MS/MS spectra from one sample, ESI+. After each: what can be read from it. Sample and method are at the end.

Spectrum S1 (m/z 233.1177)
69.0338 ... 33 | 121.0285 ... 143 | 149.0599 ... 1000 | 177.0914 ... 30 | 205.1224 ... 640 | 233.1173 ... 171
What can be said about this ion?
Ion formula C14H17O3+; adduct and structure open. Eluted at 3.8 min.
Annotated peaks: m/z 233.1173 C14H17O3+ (precursor); m/z 205.1224 C13H17O2+ (loss of CO); m/z 149.0599 C9H9O2+ (loss of C5H8O); m/z 121.0285 C7H5O2+

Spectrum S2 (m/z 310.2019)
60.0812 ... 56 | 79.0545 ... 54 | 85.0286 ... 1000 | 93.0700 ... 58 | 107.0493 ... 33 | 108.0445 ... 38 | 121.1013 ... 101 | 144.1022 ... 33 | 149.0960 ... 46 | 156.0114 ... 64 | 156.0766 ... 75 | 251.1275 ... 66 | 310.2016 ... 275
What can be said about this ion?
acylcarnitine; CAR 10:3; C17H27NO4; [M+H]+. Eluted at 3.3 min.
Annotated peaks: m/z 310.2016 C17H28NO4+ (precursor); m/z 251.1275 C14H19O4+ (loss of C3H9N); m/z 149.0960 C10H13O+; m/z 121.1013 C9H13+; m/z 93.0700 C7H9+; m/z 85.0286 C4H5O2+; m/z 79.0545 C6H7+; m/z 60.0812 C3H10N+

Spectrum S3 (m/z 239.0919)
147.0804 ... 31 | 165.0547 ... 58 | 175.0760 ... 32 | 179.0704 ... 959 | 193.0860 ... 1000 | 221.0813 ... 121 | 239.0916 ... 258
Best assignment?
C12H15O5+; most likely C12H14O5 as [M+H]+. No structure assigned. Eluted at 3.2 min.
Chance of each structure for C12H14O5 [M+H]+: 36% 3-carboxy-4-methyl-5-propylene-2-furanpropanoic acid, CC=Cc1oc(CCC(=O)O)c(C(=O)O)c1C; 5% 3,4-dimethyl-5-carboxyethyl-2-furanacrylic acid, Cc1c(C=CC(=O)O)oc(CCC(=O)O)c1C; 59% not listed
Annotated peaks: m/z 239.0916 C12H15O5+ (precursor); m/z 221.0813 C12H13O4+ (loss of H2O); m/z 193.0860 C11H13O3+ (loss of CH2O2); m/z 179.0704 C10H11O3+ (loss of C2H4O2); m/z 165.0547 C9H9O3+ (loss of C3H6O2)

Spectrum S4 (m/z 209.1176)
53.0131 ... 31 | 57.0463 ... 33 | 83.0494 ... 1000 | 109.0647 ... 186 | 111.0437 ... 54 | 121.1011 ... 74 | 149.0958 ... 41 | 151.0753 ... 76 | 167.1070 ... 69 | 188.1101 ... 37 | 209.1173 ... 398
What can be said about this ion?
Ion formula C12H17O3+; adduct and structure open. Eluted at 3.3 min.
Annotated peaks: m/z 209.1173 C12H17O3+ (precursor); m/z 167.1070 C10H15O2+ (loss of C2H2O); m/z 151.0753 C9H11O2+ (loss of C3H6O); m/z 149.0958 C10H13O+ (loss of C2H4O2); m/z 121.1011 C9H13+ (loss of C3H4O3); m/z 111.0437 C6H7O2+ (loss of C6H10O); m/z 109.0647 C7H9O+; m/z 83.0494 C5H7O+

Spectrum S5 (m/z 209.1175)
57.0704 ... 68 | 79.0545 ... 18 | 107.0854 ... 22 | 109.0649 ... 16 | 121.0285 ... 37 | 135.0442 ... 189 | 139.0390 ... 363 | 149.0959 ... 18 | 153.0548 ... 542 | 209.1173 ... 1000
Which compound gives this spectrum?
Ion formula C12H17O3+; adduct and structure open. Eluted at 3.8 min.
Annotated peaks: m/z 209.1173 C12H17O3+ (precursor); m/z 153.0548 C8H9O3+ (loss of C4H8); m/z 139.0390 C7H7O3+ (loss of C5H10); m/z 135.0442 C8H7O2+ (loss of C4H10O); m/z 121.0285 C7H5O2+ (loss of C5H12O); m/z 107.0854 C8H11+; m/z 57.0704 C4H9+

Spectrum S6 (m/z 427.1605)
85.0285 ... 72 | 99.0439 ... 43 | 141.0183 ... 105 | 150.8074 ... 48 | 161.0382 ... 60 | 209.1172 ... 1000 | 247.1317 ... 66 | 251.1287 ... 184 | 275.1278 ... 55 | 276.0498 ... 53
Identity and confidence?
Ion formula C20H27O10+; adduct and structure open. Eluted at 3.8 min.
Annotated peaks: m/z 275.1278 C16H19O4+; m/z 251.1287 C14H19O4+; m/z 209.1172 C12H17O3+; m/z 141.0183 C6H5O4+; m/z 99.0439 C5H7O2+; m/z 85.0285 C4H5O2+

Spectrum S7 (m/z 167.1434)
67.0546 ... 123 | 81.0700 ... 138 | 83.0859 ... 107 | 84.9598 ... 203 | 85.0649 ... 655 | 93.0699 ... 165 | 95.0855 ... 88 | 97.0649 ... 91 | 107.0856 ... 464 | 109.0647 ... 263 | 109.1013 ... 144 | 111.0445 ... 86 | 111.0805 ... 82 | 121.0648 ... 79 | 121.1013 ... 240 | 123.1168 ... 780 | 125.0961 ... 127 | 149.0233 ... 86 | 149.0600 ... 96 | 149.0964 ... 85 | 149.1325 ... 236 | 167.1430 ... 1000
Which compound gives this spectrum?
Ion formula C11H19O+; adduct and structure open. Eluted at 3.6 min.
Chance of each structure for C11H18O [M+H]+: 24% 2,6,6-Trimethyl-1-cyclohexene-1-acetaldehyde, CC1=C(CC=O)C(C)(C)CCC1; 76% not listed
Annotated peaks: m/z 167.1430 C11H19O+ (precursor); m/z 149.1325 C11H17+ (loss of H2O); m/z 125.0961 C8H13O+ (loss of C3H6); m/z 123.1168 C9H15+ (loss of C2H4O); m/z 121.1013 C9H13+ (loss of C2H6O); m/z 111.0805 C7H11O+ (loss of C4H8); m/z 109.1013 C8H13+ (loss of C3H6O); m/z 109.0647 C7H9O+ (loss of C4H10); m/z 107.0856 C8H11+ (loss of C3H8O); m/z 97.0649 C6H9O+ (loss of C5H10); m/z 95.0855 C7H11+ (loss of C4H8O); m/z 93.0699 C7H9+ (loss of C4H10O); m/z 85.0649 C5H9O+ (loss of C6H10); m/z 83.0859 C6H11+ (loss of C5H8O); m/z 81.0700 C6H9+ (loss of C5H10O); m/z 67.0546 C5H7+

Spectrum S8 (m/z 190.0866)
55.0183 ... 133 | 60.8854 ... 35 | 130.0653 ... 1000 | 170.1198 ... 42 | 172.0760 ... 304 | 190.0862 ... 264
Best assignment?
C11H12NO2+; most likely C11H11NO2 as [M+H]+. No structure assigned. Eluted at 3.2 min.
Chance of each structure for C11H11NO2 [M+H]+: 44% Indole-3-propionic acid, O=C(O)CCc1c[nH]c2ccccc12; 56% not listed
Annotated peaks: m/z 190.0862 C11H12NO2+ (precursor); m/z 172.0760 C11H10NO+ (loss of H2O); m/z 130.0653 C9H8N+ (loss of C2H4O2); m/z 55.0183 C3H3O+

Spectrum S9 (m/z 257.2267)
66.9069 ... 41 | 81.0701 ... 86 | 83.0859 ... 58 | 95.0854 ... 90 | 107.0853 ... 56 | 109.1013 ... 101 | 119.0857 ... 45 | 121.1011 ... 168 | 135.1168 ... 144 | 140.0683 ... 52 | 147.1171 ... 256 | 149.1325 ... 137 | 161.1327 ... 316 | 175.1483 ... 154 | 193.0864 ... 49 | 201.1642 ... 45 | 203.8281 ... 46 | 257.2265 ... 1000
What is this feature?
Ion formula C19H29+; adduct and structure open. Eluted at 3.8 min.
Chance of each structure: 16% Androstane-3,17-diol, CC12CCC3C(CCC4CC(O)CCC43C)C1CCC2O as [M+H-2H2O]+; 9% CC12CCCC1C1CC=C3CC(O)CCC3(C)C1CC2 as [M+H-H2O]+; 9% CC12CCCC=C1CCC1C2CCC2(C)C(O)CCC12 as [M+H-H2O]+; 66% not listed
Annotated peaks: m/z 257.2265 C19H29+ (precursor); m/z 201.1642 C15H21+ (loss of C4H8); m/z 175.1483 C13H19+ (loss of C6H10); m/z 161.1327 C12H17+ (loss of C7H12); m/z 149.1325 C11H17+; m/z 147.1171 C11H15+; m/z 135.1168 C10H15+; m/z 121.1011 C9H13+; m/z 119.0857 C9H11+; m/z 109.1013 C8H13+; m/z 107.0853 C8H11+; m/z 95.0854 C7H11+; m/z 83.0859 C6H11+; m/z 81.0701 C6H9+

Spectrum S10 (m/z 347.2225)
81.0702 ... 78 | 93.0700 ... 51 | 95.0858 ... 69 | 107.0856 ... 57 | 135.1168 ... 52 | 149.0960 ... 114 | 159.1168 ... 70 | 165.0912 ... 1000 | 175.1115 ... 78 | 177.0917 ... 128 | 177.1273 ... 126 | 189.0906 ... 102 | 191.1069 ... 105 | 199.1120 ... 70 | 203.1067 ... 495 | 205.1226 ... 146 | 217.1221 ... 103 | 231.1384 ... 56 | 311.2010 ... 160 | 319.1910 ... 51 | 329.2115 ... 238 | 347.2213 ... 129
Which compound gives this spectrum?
Ion formula C21H31O4+; adduct and structure open. Eluted at 3.9 min.
Annotated peaks: m/z 347.2213 C21H31O4+ (precursor); m/z 329.2115 C21H29O3+ (loss of H2O); m/z 319.1910 C19H27O4+ (loss of C2H4); m/z 311.2010 C21H27O2+ (loss of 2 H2O); m/z 231.1384 C15H19O2+; m/z 217.1221 C14H17O2+; m/z 205.1226 C13H17O2+; m/z 203.1067 C13H15O2+; m/z 199.1120 C14H15O+; m/z 191.1069 C12H15O2+; m/z 189.0906 C12H13O2+; m/z 177.1273 C12H17O+; m/z 177.0917 C11H13O2+; m/z 175.1115 C12H15O+; m/z 165.0912 C10H13O2+; m/z 159.1168 C12H15+; m/z 149.0960 C10H13O+; m/z 135.1168 C10H15+; m/z 107.0856 C8H11+; m/z 95.0858 C7H11+; m/z 93.0700 C7H9+; m/z 81.0702 C6H9+

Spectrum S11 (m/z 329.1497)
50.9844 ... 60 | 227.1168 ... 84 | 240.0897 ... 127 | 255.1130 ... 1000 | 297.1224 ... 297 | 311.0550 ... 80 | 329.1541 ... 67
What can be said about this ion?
C18H21N2O4+; most likely C18H20N2O4 as [M+H]+. No structure assigned. Eluted at 3.7 min.
Annotated peaks: m/z 255.1130 C15H15N2O2+ (loss of C3H6O2); m/z 240.0897 C14H12N2O2+•

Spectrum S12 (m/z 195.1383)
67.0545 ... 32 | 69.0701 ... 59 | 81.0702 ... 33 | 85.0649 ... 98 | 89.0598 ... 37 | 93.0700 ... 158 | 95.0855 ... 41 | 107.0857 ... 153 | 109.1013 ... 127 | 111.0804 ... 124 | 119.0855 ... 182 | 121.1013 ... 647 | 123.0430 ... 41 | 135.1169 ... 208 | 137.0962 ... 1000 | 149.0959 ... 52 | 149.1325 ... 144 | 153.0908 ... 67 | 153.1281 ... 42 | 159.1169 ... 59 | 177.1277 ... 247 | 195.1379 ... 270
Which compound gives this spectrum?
Ion formula C12H19O2+; adduct and structure open. Eluted at 3.3 min.
Annotated peaks: m/z 195.1379 C12H19O2+ (precursor); m/z 177.1277 C12H17O+ (loss of H2O); m/z 159.1169 C12H15+ (loss of 2 H2O); m/z 153.1281 C10H17O+ (loss of C2H2O); m/z 153.0908 C9H13O2+ (loss of C3H6); m/z 149.1325 C11H17+ (loss of CH2O2); m/z 149.0959 C10H13O+ (loss of C2H6O); m/z 137.0962 C9H13O+ (loss of C3H6O); m/z 135.1169 C10H15+ (loss of C2H4O2); m/z 121.1013 C9H13+ (loss of C3H6O2); m/z 119.0855 C9H11+ (loss of C3H8O2); m/z 111.0804 C7H11O+ (loss of C5H8O); m/z 109.1013 C8H13+ (loss of C4H6O2); m/z 107.0857 C8H11+ (loss of C4H8O2); m/z 95.0855 C7H11+; m/z 93.0700 C7H9+; m/z 85.0649 C5H9O+; m/z 69.0701 C5H9+

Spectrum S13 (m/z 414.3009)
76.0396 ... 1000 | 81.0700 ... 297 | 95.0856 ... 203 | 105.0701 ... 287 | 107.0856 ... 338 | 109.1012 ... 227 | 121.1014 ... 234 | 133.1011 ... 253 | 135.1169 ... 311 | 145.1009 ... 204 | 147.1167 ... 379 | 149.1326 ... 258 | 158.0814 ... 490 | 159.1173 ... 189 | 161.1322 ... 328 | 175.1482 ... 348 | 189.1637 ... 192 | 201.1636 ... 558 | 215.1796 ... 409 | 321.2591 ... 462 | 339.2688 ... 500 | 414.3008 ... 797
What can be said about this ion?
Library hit: Glycoursodeoxycholic acid; C26H43NO5; [M+H-2H2O]+; CC(CCC(=O)NCC(=O)O)C1CCC2C3C(O)CC4CC(O)CCC4(C)C3CCC12C. Eluted at 3.7 min.
Annotated peaks: m/z 414.3008 C26H40NO3+ (precursor); m/z 339.2688 C24H35O+ (loss of C2H5NO2); m/z 215.1796 C16H23+; m/z 201.1636 C15H21+; m/z 189.1637 C14H21+; m/z 175.1482 C13H19+; m/z 161.1322 C12H17+; m/z 159.1173 C12H15+; m/z 158.0814 C7H12NO3+; m/z 149.1326 C11H17+; m/z 147.1167 C11H15+; m/z 145.1009 C11H13+; m/z 135.1169 C10H15+; m/z 133.1011 C10H13+; m/z 121.1014 C9H13+; m/z 109.1012 C8H13+; m/z 107.0856 C8H11+; m/z 105.0701 C8H9+; m/z 95.0856 C7H11+; m/z 81.0700 C6H9+; m/z 76.0396 C2H6NO2+

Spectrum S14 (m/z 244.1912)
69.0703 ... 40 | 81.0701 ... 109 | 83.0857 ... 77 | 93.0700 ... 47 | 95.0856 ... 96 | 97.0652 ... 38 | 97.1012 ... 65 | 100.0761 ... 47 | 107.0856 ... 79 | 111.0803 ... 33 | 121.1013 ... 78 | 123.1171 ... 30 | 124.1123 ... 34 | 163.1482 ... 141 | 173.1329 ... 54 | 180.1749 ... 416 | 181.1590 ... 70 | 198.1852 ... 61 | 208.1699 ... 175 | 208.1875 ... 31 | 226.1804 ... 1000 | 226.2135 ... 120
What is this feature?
C13H26NO3+; most likely C13H25NO3 as [M+H]+. No structure assigned. Eluted at 3.6 min.
Chance of each structure for C13H25NO3 [M+H]+: 21% 13-amino-13-oxotridecanoic acid, NC(=O)CCCCCCCCCCCC(=O)O (in silico); 79% not listed
Annotated peaks: m/z 226.1804 C13H24NO2+ (loss of H2O); m/z 208.1699 C13H22NO+ (loss of 2 H2O); m/z 198.1852 C12H24NO+ (loss of CH2O2); m/z 181.1590 C12H21O+ (loss of CH5NO2); m/z 180.1749 C12H22N+ (loss of CH2O2 + H2O); m/z 173.1329 C13H17+ (loss of H9NO3); m/z 163.1482 C12H19+ (loss of CH7NO3); m/z 121.1013 C9H13+; m/z 107.0856 C8H11+; m/z 100.0761 C5H10NO+; m/z 97.1012 C7H13+; m/z 95.0856 C7H11+; m/z 93.0700 C7H9+; m/z 83.0857 C6H11+; m/z 81.0701 C6H9+

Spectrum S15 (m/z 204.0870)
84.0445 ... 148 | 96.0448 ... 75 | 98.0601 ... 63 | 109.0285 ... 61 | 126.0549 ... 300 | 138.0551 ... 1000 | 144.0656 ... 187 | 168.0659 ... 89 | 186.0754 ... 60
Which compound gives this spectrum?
N-acetylglucosamine, C8H15NO6, [M+H-H2O]+, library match (level 2). SMILES CC(=O)NC1C(O)OC(CO)C(O)C1O Could also be N-Acetyl-D-Mannosamine (CC(=O)NC(C=O)C(O)C(O)C(O)CO). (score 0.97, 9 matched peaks). Eluted at 3.6 min.
Annotated peaks: m/z 186.0754 C8H12NO4+ (loss of H2O); m/z 168.0659 C8H10NO3+ (loss of 2 H2O); m/z 144.0656 C6H10NO3+ (loss of C2H4O2); m/z 138.0551 C7H8NO2+ (loss of CH6O3); m/z 126.0549 C6H8NO2+ (loss of C2H6O3); m/z 109.0285 C6H5O2+ (loss of C2H9NO3); m/z 98.0601 C5H8NO+; m/z 96.0448 C5H6NO+; m/z 84.0445 C4H6NO+

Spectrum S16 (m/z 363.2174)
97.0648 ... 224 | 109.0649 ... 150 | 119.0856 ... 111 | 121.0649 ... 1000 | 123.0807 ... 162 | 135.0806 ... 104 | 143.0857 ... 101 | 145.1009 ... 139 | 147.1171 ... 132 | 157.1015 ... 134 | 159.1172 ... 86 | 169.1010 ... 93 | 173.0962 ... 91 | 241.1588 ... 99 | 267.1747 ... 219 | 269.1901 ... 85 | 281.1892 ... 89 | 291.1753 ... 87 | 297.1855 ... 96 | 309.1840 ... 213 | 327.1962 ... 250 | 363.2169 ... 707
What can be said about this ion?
Putatively Hydrocortisone (C21H30O5, [M+H]+): CC12CCC(=O)C=C1CCC1C2C(O)CC2(C)C1CCC2(O)C(=O)CO. Eluted at 3.3 min.
Annotated peaks: m/z 363.2169 C21H31O5+ (precursor); m/z 327.1962 C21H27O3+ (loss of 2 H2O); m/z 297.1855 C20H25O2+ (loss of CH6O3); m/z 291.1753 C21H23O+ (loss of H8O4); m/z 269.1901 C19H25O+ (loss of C2H6O4); m/z 267.1747 C19H23O+ (loss of C2H8O4); m/z 241.1588 C17H21O+; m/z 173.0962 C12H13O+; m/z 169.1010 C13H13+; m/z 159.1172 C12H15+; m/z 157.1015 C12H13+; m/z 147.1171 C11H15+; m/z 145.1009 C11H13+; m/z 143.0857 C11H11+; m/z 135.0806 C9H11O+; m/z 123.0807 C8H11O+; m/z 121.0649 C8H9O+; m/z 119.0856 C9H11+; m/z 109.0649 C7H9O+; m/z 97.0648 C6H9O+

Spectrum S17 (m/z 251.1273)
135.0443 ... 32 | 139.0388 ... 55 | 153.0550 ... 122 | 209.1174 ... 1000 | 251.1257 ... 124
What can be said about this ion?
Ion formula C14H19O4+; adduct and structure open. Eluted at 3.7 min.
Chance of each structure: 12% CCCCCc1oc(CCC(=O)O)c(C(=O)O)c1C as [M+H-H2O]+; 10% (7-methoxy-2,2-dimethyl-3,4-dihydrochromen-6-yl) acetate, COc1cc2c(cc1OC(C)=O)CCC(C)(C)O2 as [M+H]+; 78% not listed
Annotated peaks: m/z 251.1257 C14H19O4+ (precursor); m/z 209.1174 C12H17O3+ (loss of C2H2O); m/z 153.0550 C8H9O3+ (loss of C6H10O); m/z 139.0388 C7H7O3+

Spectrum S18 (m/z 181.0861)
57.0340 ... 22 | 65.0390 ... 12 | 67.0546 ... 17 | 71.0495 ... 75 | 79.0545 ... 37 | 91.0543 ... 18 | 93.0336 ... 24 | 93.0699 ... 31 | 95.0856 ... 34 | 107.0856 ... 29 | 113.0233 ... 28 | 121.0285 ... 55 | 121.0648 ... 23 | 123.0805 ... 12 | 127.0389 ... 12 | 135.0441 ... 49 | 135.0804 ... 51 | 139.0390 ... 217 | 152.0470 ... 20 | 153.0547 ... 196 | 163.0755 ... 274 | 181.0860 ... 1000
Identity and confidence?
C10H13O3+; most likely C10H12O3 as [M+H]+. No structure assigned. Eluted at 3.7 min.
Chance of each structure for C10H12O3 [M+H]+: 7% 1-(2,4-Dihydroxyphenyl)-1-butanone, CCCC(=O)c1ccc(O)cc1O; 5% 4-hydroxy-6-[(E)-pent-1-enyl]pyran-2-one, CCCC=Cc1cc(O)cc(=O)o1; 88% not listed
Annotated peaks: m/z 181.0860 C10H13O3+ (precursor); m/z 163.0755 C10H11O2+ (loss of H2O); m/z 153.0547 C8H9O3+ (loss of C2H4); m/z 139.0390 C7H7O3+ (loss of C3H6); m/z 135.0804 C9H11O+ (loss of CH2O2); m/z 135.0441 C8H7O2+ (loss of C2H6O); m/z 127.0389 C6H7O3+ (loss of C4H6); m/z 123.0805 C8H11O+ (loss of C2H2O2); m/z 121.0648 C8H9O+ (loss of C2H4O2); m/z 121.0285 C7H5O2+ (loss of C3H8O); m/z 113.0233 C5H5O3+ (loss of C5H8); m/z 107.0856 C8H11+ (loss of C2H2O3); m/z 95.0856 C7H11+ (loss of C3H2O3); m/z 93.0699 C7H9+ (loss of C3H4O3); m/z 93.0336 C6H5O+ (loss of C4H8O2); m/z 91.0543 C7H7+ (loss of C3H6O3); m/z 79.0545 C6H7+; m/z 71.0495 C4H7O+; m/z 67.0546 C5H7+; m/z 65.0390 C5H5+; m/z 57.0340 C3H5O+

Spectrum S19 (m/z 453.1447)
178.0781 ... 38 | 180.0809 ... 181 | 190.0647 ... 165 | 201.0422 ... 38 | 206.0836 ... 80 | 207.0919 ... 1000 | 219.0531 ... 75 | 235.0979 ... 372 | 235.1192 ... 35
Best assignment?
Ion formula C22H22ClN6O3+; adduct and structure open. Eluted at 3.3 min.
Annotated peaks: m/z 235.0979 C14H11N4+; m/z 219.0531 C8H12ClN2O3+; m/z 207.0919 C14H11N2+; m/z 190.0647 C14H8N+; m/z 180.0809 C13H10N+

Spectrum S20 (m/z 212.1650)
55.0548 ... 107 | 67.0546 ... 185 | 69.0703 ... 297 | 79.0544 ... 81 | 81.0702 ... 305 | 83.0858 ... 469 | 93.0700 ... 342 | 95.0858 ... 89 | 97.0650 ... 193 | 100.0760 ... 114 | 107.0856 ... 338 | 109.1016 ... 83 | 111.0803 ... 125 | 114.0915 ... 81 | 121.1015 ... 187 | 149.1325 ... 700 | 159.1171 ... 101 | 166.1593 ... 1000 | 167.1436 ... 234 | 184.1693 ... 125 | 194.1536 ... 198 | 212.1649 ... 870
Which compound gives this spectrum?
Level 3: related to the [M+H-H2O]+ ion of Dodecanedioic acid, O=C(O)CCCCCCCCCCC(=O)O, with +HN -O (-0.9840 Da). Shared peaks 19, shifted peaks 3. That gives C12H22NO2+. The formula is firmer than the structure. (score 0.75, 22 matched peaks). Eluted at 3.4 min.
Annotated peaks: m/z 212.1649 C12H22NO2+ (precursor); m/z 167.1436 C11H19O+ (loss of CH3NO); m/z 166.1593 C11H20N+ (loss of CH2O2); m/z 159.1171 C12H15+ (loss of 2 H2O + NH3); m/z 149.1325 C11H17+ (loss of CH5NO2); m/z 121.1015 C9H13+ (loss of C3H9NO2); m/z 114.0915 C6H12NO+ (loss of C6H10O); m/z 111.0803 C7H11O+; m/z 109.1016 C8H13+; m/z 107.0856 C8H11+; m/z 97.0650 C6H9O+; m/z 95.0858 C7H11+; m/z 93.0700 C7H9+; m/z 83.0858 C6H11+; m/z 81.0702 C6H9+; m/z 79.0544 C6H7+; m/z 69.0703 C5H9+; m/z 67.0546 C5H7+; m/z 55.0548 C4H7+

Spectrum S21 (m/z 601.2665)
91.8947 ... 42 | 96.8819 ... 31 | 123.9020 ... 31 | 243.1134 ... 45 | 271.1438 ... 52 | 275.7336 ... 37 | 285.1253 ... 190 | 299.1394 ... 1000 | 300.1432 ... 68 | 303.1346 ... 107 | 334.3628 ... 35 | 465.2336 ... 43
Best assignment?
C33H37N4O7+; most likely C33H36N4O7 as [M+H]+. No structure assigned. Eluted at 3.6 min.
Annotated peaks: m/z 303.1346 C16H19N2O4+; m/z 299.1394 C17H19N2O3+; m/z 271.1438 C16H19N2O2+; m/z 243.1134 C14H15N2O2+

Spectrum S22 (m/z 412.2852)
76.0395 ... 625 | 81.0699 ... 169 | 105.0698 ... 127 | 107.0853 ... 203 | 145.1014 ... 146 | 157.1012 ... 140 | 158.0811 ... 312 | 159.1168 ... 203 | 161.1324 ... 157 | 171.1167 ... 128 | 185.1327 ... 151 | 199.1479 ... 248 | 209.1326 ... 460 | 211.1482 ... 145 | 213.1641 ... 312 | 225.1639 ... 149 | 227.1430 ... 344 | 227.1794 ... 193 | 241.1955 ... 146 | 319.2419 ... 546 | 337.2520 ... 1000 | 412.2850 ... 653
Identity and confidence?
Ion formula C26H38NO3+; adduct and structure open. Eluted at 3.8 min.
Annotated peaks: m/z 412.2850 C26H38NO3+ (precursor); m/z 337.2520 C24H33O+ (loss of C2H5NO2); m/z 319.2419 C24H31+ (loss of C2H7NO3); m/z 241.1955 C18H25+; m/z 227.1794 C17H23+; m/z 227.1430 C16H19O+; m/z 225.1639 C17H21+; m/z 213.1641 C16H21+; m/z 211.1482 C16H19+; m/z 209.1326 C16H17+; m/z 199.1479 C15H19+; m/z 185.1327 C14H17+; m/z 171.1167 C13H15+; m/z 161.1324 C12H17+; m/z 159.1168 C12H15+; m/z 158.0811 C7H12NO3+; m/z 157.1012 C12H13+; m/z 145.1014 C11H13+; m/z 107.0853 C8H11+; m/z 105.0698 C8H9+; m/z 81.0699 C6H9+; m/z 76.0395 C2H6NO2+

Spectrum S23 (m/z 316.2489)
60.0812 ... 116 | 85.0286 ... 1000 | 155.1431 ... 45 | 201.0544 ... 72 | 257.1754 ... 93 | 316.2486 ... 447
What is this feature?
C17H33NO4, seen as [M+H]+: CAR 10:0. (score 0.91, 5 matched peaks). Eluted at 3.9 min.
Annotated peaks: m/z 316.2486 C17H34NO4+ (precursor); m/z 257.1754 C14H25O4+ (loss of C3H9N); m/z 155.1431 C10H19O+; m/z 85.0286 C4H5O2+; m/z 60.0812 C3H10N+

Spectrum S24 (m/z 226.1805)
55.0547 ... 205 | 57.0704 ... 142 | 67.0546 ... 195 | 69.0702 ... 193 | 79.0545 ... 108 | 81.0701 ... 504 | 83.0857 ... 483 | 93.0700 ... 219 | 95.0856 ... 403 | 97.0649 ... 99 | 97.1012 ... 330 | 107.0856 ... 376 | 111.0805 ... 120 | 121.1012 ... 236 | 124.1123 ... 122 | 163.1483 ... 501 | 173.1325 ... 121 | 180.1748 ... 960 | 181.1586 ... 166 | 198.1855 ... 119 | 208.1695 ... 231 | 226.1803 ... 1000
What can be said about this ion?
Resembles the [M+H-H2O]+ spectrum of FA 13:1;O2 (m/z 227.1642); the precursor differs by +HN -O. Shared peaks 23, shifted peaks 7. Ion formula C13H24NO2+. Most simply O replaced by NH (such as acid to amide), position undetermined. Treat the relationship as a lead only. Eluted at 3.6 min.
Annotated peaks: m/z 226.1803 C13H24NO2+ (precursor); m/z 181.1586 C12H21O+ (loss of CH3NO); m/z 180.1748 C12H22N+ (loss of CH2O2); m/z 163.1483 C12H19+ (loss of CH5NO2); m/z 124.1123 C8H14N+; m/z 121.1012 C9H13+; m/z 111.0805 C7H11O+; m/z 107.0856 C8H11+; m/z 97.1012 C7H13+; m/z 97.0649 C6H9O+; m/z 95.0856 C7H11+; m/z 93.0700 C7H9+; m/z 83.0857 C6H11+; m/z 81.0701 C6H9+; m/z 79.0545 C6H7+; m/z 69.0702 C5H9+; m/z 67.0546 C5H7+; m/z 57.0704 C4H9+; m/z 55.0547 C4H7+

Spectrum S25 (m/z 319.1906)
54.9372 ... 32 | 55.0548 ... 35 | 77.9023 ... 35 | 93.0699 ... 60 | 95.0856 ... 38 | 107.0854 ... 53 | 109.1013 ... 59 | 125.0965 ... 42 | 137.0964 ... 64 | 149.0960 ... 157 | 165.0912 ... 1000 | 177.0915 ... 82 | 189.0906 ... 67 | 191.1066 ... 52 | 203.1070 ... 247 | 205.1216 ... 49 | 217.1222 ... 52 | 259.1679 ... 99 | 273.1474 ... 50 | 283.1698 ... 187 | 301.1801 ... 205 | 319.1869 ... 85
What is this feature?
Ion formula C19H27O4+; adduct and structure open. Eluted at 3.6 min.
Annotated peaks: m/z 319.1869 C19H27O4+ (precursor); m/z 301.1801 C19H25O3+ (loss of H2O); m/z 283.1698 C19H23O2+ (loss of 2 H2O); m/z 217.1222 C14H17O2+; m/z 205.1216 C13H17O2+; m/z 203.1070 C13H15O2+; m/z 191.1066 C12H15O2+; m/z 189.0906 C12H13O2+; m/z 177.0915 C11H13O2+; m/z 165.0912 C10H13O2+; m/z 149.0960 C10H13O+; m/z 137.0964 C9H13O+; m/z 125.0965 C8H13O+; m/z 109.1013 C8H13+; m/z 107.0854 C8H11+; m/z 93.0699 C7H9+

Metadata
Species: Homo sapiens
Mass spectrometer: Q Exactive
Material: plasma
Clinical group: osteoarthritis
Data set: 05122022 Osteoarthritis plasma
Tags: plasma, arthritis
Accession: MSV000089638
